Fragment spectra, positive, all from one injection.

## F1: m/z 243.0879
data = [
    (170.0715,1),
    (172.0870,16,"C10H10N3+ loss of C2HNO2"),
    (174.1025,1),
    (190.0968,1),
    (193.0038,1),
    (198.0660,2,"C11H8N3O+ loss of CH3NO"),
    (200.0819,4,"C11H10N3O+ loss of HNCO"),
    (216.0770,15,"C11H10N3O2+ loss of HCN"),
    (218.0934,1),
    (226.1805,1),
    (243.0878,100,"precursor")
]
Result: [M+H]+ of lumichrome (C12H10N4O2); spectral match. Cc1cc2nc3[nH]c(=O)[nH]c(=O)c3nc2cc1C. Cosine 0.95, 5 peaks. Retention 3.3 min.

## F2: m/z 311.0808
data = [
    (92.0500,15,"C6H6N+ from *c1ccc(N)cc1"),
    (108.0448,25,"C6H6NO+"),
    (110.0604,1,"C6H8NO+"),
    (127.0504,2,"C5H7N2O2+ loss of C7H8N2O2S"),
    (154.0612,2,"C6H8N3O2+ from *Nc1cc(OC)nc(OC)n1"),
    (155.0689,4),
    (156.0114,51,"C6H6NO2S+ from *S(=O)(=O)c1ccc(N)cc1"),
    (156.0768,55,"C6H10N3O2+ from *Nc1cc(OC)nc(OC)n1"),
    (173.0583,3),
    (218.0230,11,"C6H8N3O4S+ from *S(=O)(=O)Nc1cc(OC)nc(OC)n1"),
    (230.0797,3),
    (245.1033,18,"C12H13N4O2+ loss of H2O2S"),
    (311.0807,100,"precursor")
]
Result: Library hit: Sulfadimethoxine; C12H14N4O4S; [M+H]+; COc1cc(NS(=O)(=O)c2ccc(N)cc2)nc(OC)n1. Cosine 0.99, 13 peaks. Retention 3.3 min.

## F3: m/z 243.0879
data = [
    (170.0710,1),
    (172.0870,16,"C10H10N3+ loss of C2HNO2"),
    (174.1030,1),
    (190.0972,1),
    (193.0036,1),
    (198.0662,2,"C11H8N3O+ loss of CH3NO"),
    (200.0820,4,"C11H10N3O+ loss of HNCO"),
    (216.0769,14,"C11H10N3O2+ loss of HCN"),
    (218.0925,1),
    (243.0878,100,"precursor")
]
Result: Putatively lumichrome (C12H10N4O2, [M+H]+): Cc1cc2nc3[nH]c(=O)[nH]c(=O)c3nc2cc1C. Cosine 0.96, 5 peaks. Retention 3.4 min.

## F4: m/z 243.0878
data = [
    (145.0761,1),
    (170.0712,1),
    (172.0871,15,"C10H10N3+ loss of C2HNO2"),
    (174.1033,1),
    (190.0975,1),
    (193.0038,1),
    (198.0661,2,"C11H8N3O+ loss of CH3NO"),
    (200.0820,4,"C11H10N3O+ loss of HNCO"),
    (216.0769,14,"C11H10N3O2+ loss of HCN"),
    (218.0925,1),
    (243.0878,100,"precursor")
]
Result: Level 2: lumichrome | C12H10N4O2 | [M+H]+ | Cc1cc2nc3[nH]c(=O)[nH]c(=O)c3nc2cc1C. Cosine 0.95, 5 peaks. Retention 3.4 min.

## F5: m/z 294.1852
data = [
    (84.0814,29,"C5H10N+"),
    (208.9841,3),
    (216.0939,7),
    (231.1167,8,"C18H15+ loss of C2H9NO"),
    (249.1278,6,"C18H17O+ loss of C2H7N"),
    (252.9738,6),
    (276.1749,100,"C20H22N+ loss of H2O"),
    (294.1854,12,"precursor")
]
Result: C20H24NO+; most likely C20H23NO as [M+H]+. No structure assigned. (p = 1.00). Retention 3.5 min.
Candidates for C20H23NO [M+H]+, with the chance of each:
E-10-Hydroxyamitriptyline, CN(C)CCC=C1c2ccccc2CC(O)c2ccccc21: 0.30
CN(C)CCCC1(O)c2ccccc2C=Cc2ccccc21: 0.23
CN(C)CC(O)C=C1c2ccccc2CCc2ccccc21: 0.17
CN(C)CCCC1(O)C=c2ccccc2=Cc2ccccc21: 0.12
none of these: 0.18

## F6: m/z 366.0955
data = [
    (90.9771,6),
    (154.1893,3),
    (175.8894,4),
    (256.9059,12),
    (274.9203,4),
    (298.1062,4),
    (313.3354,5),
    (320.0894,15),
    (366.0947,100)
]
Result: Unknown. Retention 3.5 min.

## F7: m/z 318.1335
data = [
    (150.9754,2),
    (163.1000,3),
    (200.1073,6,"C13H14NO+ loss of C4H6O4"),
    (212.9460,5),
    (228.1018,10,"C14H14NO2+ loss of C3H6O3"),
    (230.9572,4),
    (244.0968,5,"C14H14NO3+ loss of C3H6O2"),
    (272.0917,62,"C15H14NO4+ loss of C2H6O"),
    (277.0615,2),
    (290.1023,100,"C15H16NO5+ loss of C2H4"),
    (295.0722,15),
    (318.1336,16,"precursor")
]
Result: C17H20NO5+; most likely C17H19NO5 as [M+H]+. No structure assigned. (p = 0.85). Retention 3.6 min.

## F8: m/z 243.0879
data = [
    (170.0716,1),
    (172.0870,15,"C10H10N3+ loss of C2HNO2"),
    (174.1030,1),
    (190.0975,1),
    (193.0035,1),
    (198.0663,2,"C11H8N3O+ loss of CH3NO"),
    (200.0819,4,"C11H10N3O+ loss of HNCO"),
    (216.0770,15,"C11H10N3O2+ loss of HCN"),
    (218.0920,1),
    (243.0878,100,"precursor")
]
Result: C12H10N4O2, seen as [M+H]+. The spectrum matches lumichrome, Cc1cc2nc3[nH]c(=O)[nH]c(=O)c3nc2cc1C (MSI level 2). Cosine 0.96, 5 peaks. Retention 3.6 min.

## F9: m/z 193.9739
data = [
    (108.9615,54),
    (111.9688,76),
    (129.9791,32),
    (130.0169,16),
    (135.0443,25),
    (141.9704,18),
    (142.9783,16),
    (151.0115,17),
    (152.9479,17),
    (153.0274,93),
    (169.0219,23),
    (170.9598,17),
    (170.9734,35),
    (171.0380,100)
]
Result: Not annotated. Retention 3.6 min.

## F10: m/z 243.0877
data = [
    (172.0870,16,"C10H10N3+ loss of C2HNO2"),
    (174.1025,1),
    (190.0972,1),
    (193.0029,1),
    (198.0661,2,"C11H8N3O+ loss of CH3NO"),
    (200.0820,3,"C11H10N3O+ loss of HNCO"),
    (216.0770,15,"C11H10N3O2+ loss of HCN"),
    (218.0927,1),
    (243.0878,100,"precursor")
]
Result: Level 2: lumichrome | C12H10N4O2 | [M+H]+ | Cc1cc2nc3[nH]c(=O)[nH]c(=O)c3nc2cc1C. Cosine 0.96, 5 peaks. Retention 3.7 min.

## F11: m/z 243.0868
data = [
    (145.0760,1),
    (148.9770,1),
    (172.0870,15,"C10H10N3+ loss of C2HNO2"),
    (174.1031,1),
    (190.0978,1),
    (193.0034,3),
    (198.0662,3,"C11H8N3O+ loss of CH3NO"),
    (200.0819,4,"C11H10N3O+ loss of HNCO"),
    (216.0769,15,"C11H10N3O2+ loss of HCN"),
    (218.0929,1),
    (243.0878,100,"precursor")
]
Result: lumichrome, C12H10N4O2, [M+H]+, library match (level 2). SMILES Cc1cc2nc3[nH]c(=O)[nH]c(=O)c3nc2cc1C. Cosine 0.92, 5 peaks. Retention 3.8 min.

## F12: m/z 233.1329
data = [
    (91.0548,34,"C7H7+ loss of C11H10"),
    (105.0704,19,"C8H9+ loss of C10H8"),
    (113.9642,3),
    (117.0702,14,"C9H9+ loss of C9H8"),
    (155.0858,9,"C12H11+ loss of C6H6"),
    (178.0779,3),
    (189.1020,2),
    (191.0856,13,"C15H11+ loss of C3H6"),
    (203.0861,2,"C16H11+ loss of C2H6"),
    (204.0945,4,"C16H12+•"),
    (205.1013,10,"C16H13+ loss of C2H4"),
    (215.0889,6),
    (218.1090,14,"C17H14+•"),
    (233.1327,100,"precursor")
]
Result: Ion formula C18H17+; adduct and structure open. Possibly formed in the source. (p = 1.00). Retention 3.8 min.

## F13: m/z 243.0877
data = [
    (172.0870,15,"C10H10N3+ loss of C2HNO2"),
    (174.1029,1),
    (190.0968,1),
    (193.0033,1),
    (198.0659,2,"C11H8N3O+ loss of CH3NO"),
    (200.0819,4,"C11H10N3O+ loss of HNCO"),
    (216.0768,14,"C11H10N3O2+ loss of HCN"),
    (218.0927,1),
    (243.0877,100,"precursor")
]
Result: Putatively lumichrome (C12H10N4O2, [M+H]+): Cc1cc2nc3[nH]c(=O)[nH]c(=O)c3nc2cc1C. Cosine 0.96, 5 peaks. Retention 3.9 min.

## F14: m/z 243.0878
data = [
    (145.0764,1),
    (148.9771,1),
    (172.0870,16,"C10H10N3+ loss of C2HNO2"),
    (174.1028,1),
    (190.0975,1),
    (193.0040,1),
    (198.0660,2,"C11H8N3O+ loss of CH3NO"),
    (200.0820,4,"C11H10N3O+ loss of HNCO"),
    (216.0770,15,"C11H10N3O2+ loss of HCN"),
    (218.0929,1),
    (243.0878,100,"precursor")
]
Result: Putatively lumichrome (C12H10N4O2, [M+H]+): c1(C)cc2nc3c(=O)[nH]c(=O)[nH]c3nc2cc1C. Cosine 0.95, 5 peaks. Retention 4.0 min.

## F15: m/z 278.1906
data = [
    (84.0814,6,"C5H10N+ loss of C15H14"),
    (91.0548,27,"C7H7+ benzyl/tropylium"),
    (105.0703,22,"C8H9+ loss of C12H15N"),
    (117.0702,21,"C9H9+ loss of C11H15N"),
    (129.0701,2,"C10H9+ loss of C10H15N"),
    (155.0856,7,"C12H11+ loss of C8H13N"),
    (178.0776,2),
    (179.0856,3,"C14H11+ loss of C6H13N"),
    (191.0856,12,"C15H11+ loss of C5H13N"),
    (204.0934,2),
    (205.1012,5,"C16H13+ from *C=C1c2ccccc2CCc2ccccc21"),
    (218.1091,6,"C17H14+•"),
    (233.1326,37,"C18H17+ loss of C2H7N"),
    (278.1904,100,"precursor")
]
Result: Level 2: Amitriptyline | C20H23N | [M+H]+ | CN(C)CCC=C1c2ccccc2CCc2ccccc21. Retention 4.0 min.

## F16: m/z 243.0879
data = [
    (145.0763,1),
    (170.0712,1),
    (172.0870,16,"C10H10N3+ loss of C2HNO2"),
    (174.1026,1),
    (190.0970,1),
    (193.0034,1),
    (198.0663,2,"C11H8N3O+ loss of CH3NO"),
    (200.0821,4,"C11H10N3O+ loss of HNCO"),
    (216.0769,15,"C11H10N3O2+ loss of HCN"),
    (218.0921,1),
    (243.0878,100,"precursor")
]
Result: Neutral formula C12H10N4O2 ([M+H]+); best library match lumichrome, SMILES Cc1cc2nc3[nH]c(=O)[nH]c(=O)c3nc2cc1C. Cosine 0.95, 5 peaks. Retention 4.1 min.

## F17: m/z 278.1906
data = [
    (84.0814,6,"C5H10N+ loss of C15H14"),
    (91.0548,25,"C7H7+ benzyl/tropylium"),
    (105.0704,21,"C8H9+ loss of C12H15N"),
    (117.0702,20,"C9H9+ loss of C11H15N"),
    (129.0701,2,"C10H9+ loss of C10H15N"),
    (155.0856,7,"C12H11+ loss of C8H13N"),
    (178.0777,2),
    (179.0856,2,"C14H11+ loss of C6H13N"),
    (191.0857,12,"C15H11+ loss of C5H13N"),
    (204.0933,2),
    (205.1012,5,"C16H13+ from *C=C1c2ccccc2CCc2ccccc21"),
    (218.1091,6,"C17H14+•"),
    (233.1326,35,"C18H17+ loss of C2H7N"),
    (278.1904,100,"precursor")
]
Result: Putatively Amitriptyline (C20H23N, [M+H]+): CN(C)CCC=C1c2ccccc2CCc2ccccc21. Retention 4.1 min.

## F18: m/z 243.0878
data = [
    (145.0767,1),
    (172.0871,16,"C10H10N3+ loss of C2HNO2"),
    (174.1029,1),
    (190.0974,1),
    (193.0034,1),
    (198.0664,2,"C11H8N3O+ loss of CH3NO"),
    (200.0820,3,"C11H10N3O+ loss of HNCO"),
    (216.0770,15,"C11H10N3O2+ loss of HCN"),
    (218.0925,1),
    (243.0878,100,"precursor")
]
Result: C12H10N4O2, seen as [M+H]+. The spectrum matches lumichrome, Cc1cc2nc3[nH]c(=O)[nH]c(=O)c3nc2cc1C (MSI level 2). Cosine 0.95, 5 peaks. Retention 4.2 min.

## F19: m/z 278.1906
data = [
    (84.0814,6,"C5H10N+ loss of C15H14"),
    (91.0548,26,"C7H7+ benzyl/tropylium"),
    (105.0704,22,"C8H9+ loss of C12H15N"),
    (117.0702,19,"C9H9+ loss of C11H15N"),
    (129.0703,2,"C10H9+ loss of C10H15N"),
    (155.0855,7,"C12H11+ loss of C8H13N"),
    (178.0777,3),
    (179.0858,3,"C14H11+ loss of C6H13N"),
    (191.0856,12,"C15H11+ loss of C5H13N"),
    (205.1013,6,"C16H13+ from *C=C1c2ccccc2CCc2ccccc21"),
    (213.9228,3),
    (218.1091,6,"C17H14+•"),
    (233.1326,36,"C18H17+ loss of C2H7N"),
    (278.1904,100,"precursor")
]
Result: C20H23N, seen as [M+H]+. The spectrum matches Amitriptyline, CN(C)CCC=C1c2ccccc2CCc2ccccc21 (MSI level 2). Retention 4.2 min.

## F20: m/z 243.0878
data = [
    (170.0712,1),
    (172.0870,15,"C10H10N3+ loss of C2HNO2"),
    (174.1029,1),
    (190.0975,1),
    (193.0033,1),
    (198.0660,2,"C11H8N3O+ loss of CH3NO"),
    (200.0820,4,"C11H10N3O+ loss of HNCO"),
    (216.0769,14,"C11H10N3O2+ loss of HCN"),
    (218.0929,1),
    (243.0877,100,"precursor")
]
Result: C12H10N4O2, seen as [M+H]+. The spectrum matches lumichrome, Cc1cc2nc3[nH]c(=O)[nH]c(=O)c3nc2cc1C (MSI level 2). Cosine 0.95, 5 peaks. Retention 4.3 min.

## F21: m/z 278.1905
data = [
    (84.0814,6,"C5H10N+ loss of C15H14"),
    (91.0548,25,"C7H7+ benzyl/tropylium"),
    (105.0703,21,"C8H9+ loss of C12H15N"),
    (117.0702,20,"C9H9+ loss of C11H15N"),
    (129.0702,2,"C10H9+ loss of C10H15N"),
    (155.0855,6,"C12H11+ loss of C8H13N"),
    (178.0780,2),
    (179.0856,3,"C14H11+ loss of C6H13N"),
    (191.0855,11,"C15H11+ loss of C5H13N"),
    (205.1012,5,"C16H13+ from *C=C1c2ccccc2CCc2ccccc21"),
    (213.9232,3),
    (218.1092,6,"C17H14+•"),
    (233.1325,35,"C18H17+ loss of C2H7N"),
    (278.1903,100,"precursor")
]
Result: Amitriptyline, C20H23N, [M+H]+, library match (level 2). SMILES CN(C)CCC=C1c2ccccc2CCc2ccccc21. Retention 4.3 min.

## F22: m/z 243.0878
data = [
    (148.9774,1),
    (172.0870,16,"C10H10N3+ loss of C2HNO2"),
    (174.1030,1),
    (190.0973,1),
    (193.0033,1),
    (198.0660,2,"C11H8N3O+ loss of CH3NO"),
    (200.0818,4,"C11H10N3O+ loss of HNCO"),
    (216.0770,15,"C11H10N3O2+ loss of HCN"),
    (218.0926,1),
    (243.0878,100,"precursor")
]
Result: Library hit: lumichrome; C12H10N4O2; [M+H]+; Cc1cc2nc3[nH]c(=O)[nH]c(=O)c3nc2cc1C. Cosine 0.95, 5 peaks. Retention 4.3 min.

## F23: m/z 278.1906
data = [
    (84.0814,6,"C5H10N+ loss of C15H14"),
    (91.0548,24,"C7H7+ benzyl/tropylium"),
    (105.0704,22,"C8H9+ loss of C12H15N"),
    (117.0702,20,"C9H9+ loss of C11H15N"),
    (129.0701,2,"C10H9+ loss of C10H15N"),
    (155.0858,6,"C12H11+ loss of C8H13N"),
    (178.0779,2),
    (179.0858,3,"C14H11+ loss of C6H13N"),
    (191.0857,12,"C15H11+ loss of C5H13N"),
    (205.1014,5,"C16H13+ from *C=C1c2ccccc2CCc2ccccc21"),
    (213.9229,4),
    (218.1092,5,"C17H14+•"),
    (233.1326,36,"C18H17+ loss of C2H7N"),
    (278.1904,100,"precursor")
]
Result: C20H23N, seen as [M+H]+. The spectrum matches Amitriptyline, C(CCN(C)C)=C1c2ccccc2CCc2ccccc21 (MSI level 2). Retention 4.4 min.

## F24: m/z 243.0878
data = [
    (148.9771,1),
    (170.0712,1),
    (172.0871,17,"C10H10N3+ loss of C2HNO2"),
    (174.1028,1),
    (190.0974,1),
    (193.0034,1),
    (198.0665,2,"C11H8N3O+ loss of CH3NO"),
    (200.0820,4,"C11H10N3O+ loss of HNCO"),
    (216.0770,15,"C11H10N3O2+ loss of HCN"),
    (218.0926,1),
    (226.0816,1),
    (243.0878,100,"precursor")
]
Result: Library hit: lumichrome; C12H10N4O2; [M+H]+; Cc1cc2nc3[nH]c(=O)[nH]c(=O)c3nc2cc1C. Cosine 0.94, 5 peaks. Retention 4.4 min.

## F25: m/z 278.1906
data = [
    (84.0814,5,"C5H10N+ loss of C15H14"),
    (91.0548,25,"C7H7+ benzyl/tropylium"),
    (105.0703,22,"C8H9+ loss of C12H15N"),
    (117.0702,18,"C9H9+ loss of C11H15N"),
    (129.0701,2,"C10H9+ loss of C10H15N"),
    (155.0856,7,"C12H11+ loss of C8H13N"),
    (178.0778,2),
    (179.0858,3,"C14H11+ loss of C6H13N"),
    (191.0856,12,"C15H11+ loss of C5H13N"),
    (205.1014,5,"C16H13+ from *C=C1c2ccccc2CCc2ccccc21"),
    (213.9226,3),
    (218.1093,5,"C17H14+•"),
    (233.1326,34,"C18H17+ loss of C2H7N"),
    (278.1904,100,"precursor")
]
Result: C20H23N, seen as [M+H]+. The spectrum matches Amitriptyline, CN(C)CCC=C1c2ccccc2CCc2ccccc21 (MSI level 2). Retention 4.5 min.

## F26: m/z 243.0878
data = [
    (172.0870,16,"C10H10N3+ loss of C2HNO2"),
    (174.1023,1),
    (190.0974,1),
    (193.0031,1),
    (198.0662,2,"C11H8N3O+ loss of CH3NO"),
    (200.0820,4,"C11H10N3O+ loss of HNCO"),
    (216.0770,15,"C11H10N3O2+ loss of HCN"),
    (218.0929,1),
    (226.0806,1),
    (243.0878,100,"precursor")
]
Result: Level 2: lumichrome | C12H10N4O2 | [M+H]+ | Cc1cc2nc3[nH]c(=O)[nH]c(=O)c3nc2cc1C. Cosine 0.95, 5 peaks. Retention 4.5 min.

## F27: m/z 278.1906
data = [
    (84.0814,6,"C5H10N+ loss of C15H14"),
    (90.9772,3),
    (91.0548,25,"C7H7+ benzyl/tropylium"),
    (105.0704,21,"C8H9+ loss of C12H15N"),
    (117.0702,19,"C9H9+ loss of C11H15N"),
    (155.0856,6,"C12H11+ loss of C8H13N"),
    (178.0779,2),
    (179.0859,2,"C14H11+ loss of C6H13N"),
    (191.0858,11,"C15H11+ loss of C5H13N"),
    (205.1012,6,"C16H13+ from *C=C1c2ccccc2CCc2ccccc21"),
    (213.9229,5),
    (218.1090,6,"C17H14+•"),
    (233.1327,37,"C18H17+ loss of C2H7N"),
    (278.1905,100,"precursor")
]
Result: [M+H]+ of Amitriptyline (C20H23N); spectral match. c1cccc2c1C(=CCCN(C)C)c1ccccc1CC2. Retention 4.6 min.

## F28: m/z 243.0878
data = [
    (172.0870,15,"C10H10N3+ loss of C2HNO2"),
    (174.1026,1),
    (190.0975,1),
    (193.0033,1),
    (198.0663,2,"C11H8N3O+ loss of CH3NO"),
    (200.0820,4,"C11H10N3O+ loss of HNCO"),
    (216.0770,14,"C11H10N3O2+ loss of HCN"),
    (218.0917,1),
    (243.0878,100,"precursor")
]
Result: Putatively lumichrome (C12H10N4O2, [M+H]+): Cc1cc2nc3[nH]c(=O)[nH]c(=O)c3nc2cc1C. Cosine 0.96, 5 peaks. Retention 4.6 min.

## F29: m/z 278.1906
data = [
    (84.0815,6,"C5H10N+ loss of C15H14"),
    (90.9773,3),
    (91.0548,26,"C7H7+ benzyl/tropylium"),
    (105.0704,21,"C8H9+ loss of C12H15N"),
    (117.0703,20,"C9H9+ loss of C11H15N"),
    (155.0858,6,"C12H11+ loss of C8H13N"),
    (178.0780,2),
    (179.0857,2,"C14H11+ loss of C6H13N"),
    (191.0857,12,"C15H11+ loss of C5H13N"),
    (205.1013,6,"C16H13+ from *C=C1c2ccccc2CCc2ccccc21"),
    (213.9230,4),
    (218.1095,5,"C17H14+•"),
    (233.1327,37,"C18H17+ loss of C2H7N"),
    (278.1905,100,"precursor")
]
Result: [M+H]+ of Amitriptyline (C20H23N); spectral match. c12ccccc1CCc1ccccc1C2=CCCN(C)C. Retention 4.6 min.

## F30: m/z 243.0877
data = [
    (172.0870,15,"C10H10N3+ loss of C2HNO2"),
    (174.1025,1),
    (190.0972,1),
    (193.0030,1),
    (198.0661,2,"C11H8N3O+ loss of CH3NO"),
    (200.0820,4,"C11H10N3O+ loss of HNCO"),
    (216.0769,15,"C11H10N3O2+ loss of HCN"),
    (218.0924,1),
    (243.0877,100,"precursor")
]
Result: C12H10N4O2, seen as [M+H]+. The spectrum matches lumichrome, Cc1cc2nc3[nH]c(=O)[nH]c(=O)c3nc2cc1C (MSI level 2). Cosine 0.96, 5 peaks. Retention 4.7 min.

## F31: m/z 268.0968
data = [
    (184.1121,4,"C13H14N+ loss of C3O3"),
    (212.1071,10,"C14H14NO+ loss of C2O2"),
    (240.1018,1,"C15H14NO2+ loss of CO"),
    (268.0969,100,"precursor")
]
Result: Ion formula C16H14NO3+; adduct and structure open. (p = 1.00). Retention 4.7 min.
Candidates, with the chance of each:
Coumarin 343, O=C(O)c1cc2cc3c4c(c2oc1=O)CCCN4CCC3 as [M+H-H2O]+: 0.30
Cc1cc(=O)oc2c1c(=O)n1c3c(cccc23)CCC1 as [M+H]+: 0.04
none of these: 0.66

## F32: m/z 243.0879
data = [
    (145.0760,1),
    (148.9771,1),
    (170.0709,1),
    (172.0869,16,"C10H10N3+ loss of C2HNO2"),
    (174.1029,1),
    (190.0973,1),
    (193.0034,2),
    (198.0659,2,"C11H8N3O+ loss of CH3NO"),
    (200.0818,4,"C11H10N3O+ loss of HNCO"),
    (216.0768,15,"C11H10N3O2+ loss of HCN"),
    (218.0924,1),
    (243.0877,100,"precursor")
]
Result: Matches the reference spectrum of lumichrome. Formula C12H10N4O2, ion [M+H]+, structure n1c2cc(C)c(C)cc2nc2c(=O)[nH]c(=O)[nH]c12. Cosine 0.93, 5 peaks. Retention 4.8 min.

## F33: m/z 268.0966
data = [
    (184.1121,4,"C13H14N+ loss of C3O3"),
    (212.1070,12,"C14H14NO+ loss of C2O2"),
    (240.1017,1,"C15H14NO2+ loss of CO"),
    (268.0968,100,"precursor")
]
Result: Ion formula C16H14NO3+; adduct and structure open. (p = 1.00). Retention 4.8 min.
Candidates, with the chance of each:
Coumarin 343, O=C(O)c1cc2cc3c4c(c2oc1=O)CCCN4CCC3 as [M+H-H2O]+: 0.30
Cc1cc(=O)oc2c1c(=O)n1c3c(cccc23)CCC1 as [M+H]+: 0.04
none of these: 0.66

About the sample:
Acquired on: Q Exactive
Study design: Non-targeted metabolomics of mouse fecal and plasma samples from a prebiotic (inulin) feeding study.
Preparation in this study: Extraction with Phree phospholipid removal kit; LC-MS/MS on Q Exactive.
Run type: pooled QC
Study: Plasma and Fecal Samples
